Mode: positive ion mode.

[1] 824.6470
strong (>30%): 227.202 [C14H27O2+] 255.233 [C16H31O2+] 824.647 [precursor]
medium (5-30%): 98.984 199.170 [C12H23O2+] 228.206 256.238 283.266 [C18H35O2+] 284.268
weak (<5%): 175.140 311.295 [C20H39O2+]
Call: Ion C44H90NO12+, likely [M+NH4]+ of C44H86O12; structure open. Class: Glycerolipids. Elutes at 482 s.
Candidates for C44H86O12 [M+NH4]+, with the chance of each: CCCCCCCCCCCCCC(=O)OCCOCCOCCOCCOCCOCCOCCOCCOCCOC(=O)CCCCCCCCCCC (in silico): 21%; not listed: 79%

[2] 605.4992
strong (>30%): 227.203 [C14H27O2+] 367.360 [C24H47O2+]
medium (5-30%): 228.207 255.234 [C16H31O2+] 368.362
weak (<5%): 603.540
Call: Ion C34H69O8+, likely [M+H]+ of C34H68O8; structure open. Class: Fatty Acyls. Elutes at 481 s.
Candidates for C34H68O8 [M+H]+, with the chance of each: CCCCCCCCCCCCCCCCCCCCCC(=O)OCCOCCOCCOCCOCCOCCO (in silico): 16%; not listed: 84%

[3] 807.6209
strong (>30%): 227.202 [C14H27O2+] 255.234 [C16H31O2+]
medium (5-30%): 199.172 [C12H23O2+] 228.205 256.238 283.264 [C18H35O2+]
Call: Composition C44H87O12+; not identified further. This ion alone may not settle the call. Elutes at 481 s.

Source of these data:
Sample origin: Homo sapiens
MS platform: maXis
Study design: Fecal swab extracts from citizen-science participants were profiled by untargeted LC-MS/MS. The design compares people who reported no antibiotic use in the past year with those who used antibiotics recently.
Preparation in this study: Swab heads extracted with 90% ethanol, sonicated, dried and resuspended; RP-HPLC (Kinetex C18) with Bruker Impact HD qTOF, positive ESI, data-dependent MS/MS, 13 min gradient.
Method: RP C18 LC-MS/MS positive, maXis qTOF
Extract: 90% ethanol
Material: feces (swab extract)
Title: AMG 500 antibiotics 09222016
